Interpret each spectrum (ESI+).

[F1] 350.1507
68.0503 Th, 18 (C4H6N+)
130.0650 Th, 19 (C9H8N+)
165.0652 Th, 13 (C8H9N2O2+)
185.0707 Th, 9 (C11H9N2O+)
191.0803 Th, 28 (C10H11N2O2+)
215.0816 Th, 12 (C12H11N2O2+)
261.1253 Th, 24
262.1332 Th, 26 (C17H16N3+)
265.0957 Th, 11 (C16H13N2O2+)
287.1161 Th, 9 (C19H15N2O+)
289.1173 Th, 8
297.1024 Th, 23 (C20H13N2O+)
302.1273 Th, 63 (C19H16N3O+)
304.1444 Th, 33 (C19H18N3O+)
314.1279 Th, 100 (C20H16N3O+)
315.1117 Th, 10 (C20H15N2O2+)
320.1382 Th, 18 (C19H18N3O2+)
332.1384 Th, 92 (C20H18N3O2+)
Annotation?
Ion C20H20N3O3+, likely [M+H]+ of C20H19N3O3; structure open. tR 22.6 min.

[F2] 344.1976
69.1022 Th, 5
141.1019 Th, 11 (C7H13N2O+)
144.0796 Th, 6 (C10H10N+)
158.0960 Th, 100 (C11H12N+)
168.0805 Th, 9 (C12H10N+)
170.0960 Th, 14 (C12H12N+)
185.1070 Th, 15 (C12H13N2+)
196.0753 Th, 8 (C13H10NO+)
279.2734 Th, 5
Identity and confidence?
Ion C19H26N3O3+, likely [M+H]+ of C19H25N3O3; structure open. tR 22.5 min.

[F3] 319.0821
111.0079 Th, 4 (C5H3O3+ (piece *c1cc(=O)cc(O)o1))
127.0388 Th, 13 (C6H7O3+ (piece *Cc1cc(=O)cc(O)o1))
151.0386 Th, 45 (C8H7O3+)
153.0178 Th, 5 (C7H5O4+)
191.0696 Th, 11 (C11H11O3+)
193.0497 Th, 6 (C10H9O4+ (piece *C1(O)CC(=O)c2c(C)cc(O)cc2O1))
259.0594 Th, 100 (C14H11O5+)
301.0697 Th, 17 (C16H13O6+)
What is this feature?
[M+H]+ of Octoketide 4b (C16H14O7); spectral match. C(c1cc(=O)cc(O)o1)C1(O)CC(=O)c2c(C)cc(O)cc2O1. tR 22.6 min.

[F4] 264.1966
63.9537 Th, 1
91.8788 Th, 1
112.0602 Th, 1
116.8910 Th, 1
134.0600 Th, 11 (C8H8NO+)
148.0753 Th, 6 (C9H10NO+)
180.0007 Th, 2
189.1139 Th, 3
202.7956 Th, 1
246.1844 Th, 25 (C16H24NO+)
264.1950 Th, 100 (C16H26NO2+ (precursor))
Annotation?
The ion is C16H26NO2+. tR 22.6 min.

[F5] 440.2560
175.0864 Th, 31 (C10H11N2O+)
176.0698 Th, 7 (C10H10NO2+)
177.0652 Th, 35 (C9H9N2O2+)
187.0501 Th, 39 (C10H7N2O2+)
201.0652 Th, 93 (C11H9N2O2+)
206.1539 Th, 11 (C13H20NO+)
222.1848 Th, 25 (C14H24NO+)
248.1637 Th, 35 (C15H22NO2+)
260.1651 Th, 15 (C16H22NO2+)
264.1949 Th, 88 (C16H26NO2+)
266.1740 Th, 100 (C15H24NO3+)
381.2158 Th, 8 (C23H29N2O3+)
394.1803 Th, 10
394.2518 Th, 8 (C24H32N3O2+)
404.1697 Th, 8
408.2265 Th, 11 (C24H30N3O3+)
422.1775 Th, 21
422.2430 Th, 40 (C25H32N3O3+)
Identity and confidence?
Best ion formula, uncertain: C25H34N3O4+. tR 22.6 min.

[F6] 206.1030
73.0291 Th, 100 (C3H5O2+)
88.0761 Th, 12 (C4H10NO+)
114.0914 Th, 9 (C6H12NO+)
134.0812 Th, 6 (C5H12NO3+)
160.0964 Th, 87 (C7H14NO3+)
206.1014 Th, 42 (C8H16NO5+ (precursor))
What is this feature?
Ion C8H16NO5+, likely [M+H]+ of C8H15NO5; structure open. Likely class: Carboxylic acids and derivatives. tR 22.6 min.
Ranked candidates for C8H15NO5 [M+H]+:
- O=COCCN(CCO)CCOC=O (in silico): 0.12
- not listed: 0.88

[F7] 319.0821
111.0077 Th, 4 (C5H3O3+ (piece *c1cc(=O)cc(O)o1))
127.0389 Th, 11 (C6H7O3+ (piece *Cc1cc(=O)cc(O)o1))
151.0386 Th, 38 (C8H7O3+)
153.0176 Th, 5 (C7H5O4+)
191.0699 Th, 11 (C11H11O3+)
193.0494 Th, 8 (C10H9O4+ (piece *C1(O)CC(=O)c2c(C)cc(O)cc2O1))
195.0284 Th, 3 (C9H7O5+)
217.0491 Th, 3 (C12H9O4+)
259.0594 Th, 100 (C14H11O5+)
301.0699 Th, 15 (C16H13O6+)
Which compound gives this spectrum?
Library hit: Octoketide 4b; C16H14O7; [M+H]+; Cc1cc(O)cc2c1C(=O)CC(O)(Cc1cc(=O)cc(O)o1)O2. tR 22.6 min.

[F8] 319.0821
111.0078 Th, 4 (C5H3O3+ (piece *c1cc(=O)cc(O)o1))
127.0390 Th, 11 (C6H7O3+ (piece *Cc1cc(=O)cc(O)o1))
151.0386 Th, 42 (C8H7O3+)
153.0178 Th, 5 (C7H5O4+)
191.0696 Th, 9 (C11H11O3+)
193.0493 Th, 6 (C10H9O4+ (piece *C1(O)CC(=O)c2c(C)cc(O)cc2O1))
259.0594 Th, 100 (C14H11O5+)
301.0703 Th, 14 (C16H13O6+)
Identity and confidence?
Level 2: Octoketide 4b | C16H14O7 | [M+H]+ | Oc1cc(=O)cc(CC2(O)CC(=O)c3c(C)cc(O)cc3O2)o1. tR 22.6 min.

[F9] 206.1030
70.0659 Th, 4 (C4H8N+)
73.0291 Th, 100 (C3H5O2+)
88.0761 Th, 16 (C4H10NO+)
110.9786 Th, 3
114.0913 Th, 16 (C6H12NO+)
134.0810 Th, 6 (C5H12NO3+)
155.1566 Th, 3
160.0964 Th, 84 (C7H14NO3+)
206.1021 Th, 41 (C8H16NO5+ (precursor))
Annotation?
Ion C8H16NO5+, likely [M+H]+ of C8H15NO5; structure open. Likely class: Carboxylic acids and derivatives. tR 22.6 min.
Ranked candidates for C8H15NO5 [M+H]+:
- O=COCCN(CCO)CCOC=O (in silico): 0.12
- not listed: 0.88

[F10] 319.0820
111.0077 Th, 5 (C5H3O3+ (piece *c1cc(=O)cc(O)o1))
127.0388 Th, 11 (C6H7O3+ (piece *Cc1cc(=O)cc(O)o1))
151.0387 Th, 38 (C8H7O3+)
153.0178 Th, 3 (C7H5O4+)
191.0697 Th, 10 (C11H11O3+)
193.0490 Th, 6 (C10H9O4+ (piece *C1(O)CC(=O)c2c(C)cc(O)cc2O1))
259.0594 Th, 100 (C14H11O5+)
301.0697 Th, 13 (C16H13O6+)
What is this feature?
Putatively Octoketide 4b (C16H14O7, [M+H]+): Cc1cc(O)cc2c1C(=O)CC(O)(Cc1cc(=O)cc(O)o1)O2. tR 22.6 min.

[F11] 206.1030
73.0291 Th, 100 (C3H5O2+)
88.0762 Th, 12 (C4H10NO+)
91.8848 Th, 4
114.0915 Th, 7 (C6H12NO+)
134.0810 Th, 6 (C5H12NO3+)
160.0963 Th, 73 (C7H14NO3+)
188.0530 Th, 5
206.1014 Th, 42 (C8H16NO5+ (precursor))
What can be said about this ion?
Ion C8H16NO5+, likely [M+H]+ of C8H15NO5; structure open. Likely class: Carboxylic acids and derivatives. tR 22.6 min.
Ranked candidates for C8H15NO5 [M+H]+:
- O=COCCN(CCO)CCOC=O (in silico): 0.12
- not listed: 0.88

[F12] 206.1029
70.0658 Th, 4
73.0291 Th, 100 (C3H5O2+)
88.0761 Th, 14 (C4H10NO+)
114.0912 Th, 8 (C6H12NO+)
134.0813 Th, 6 (C5H12NO3+)
149.1173 Th, 4
160.0964 Th, 80 (C7H14NO3+)
196.7823 Th, 4
206.1016 Th, 49 (C8H16NO5+ (precursor))
Best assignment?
Ion C8H16NO5+, likely [M+H]+ of C8H15NO5; structure open. Likely class: Carboxylic acids and derivatives. tR 22.6 min.
Ranked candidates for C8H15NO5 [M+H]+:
- O=COCCN(CCO)CCOC=O (in silico): 0.12
- not listed: 0.88

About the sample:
Sample origin: Streptomyces coelicolor
MS platform: Diones UltiMate 3000
Preparation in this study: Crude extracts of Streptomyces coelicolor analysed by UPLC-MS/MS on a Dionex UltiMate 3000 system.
Dataset: Streptomyces data August 2019
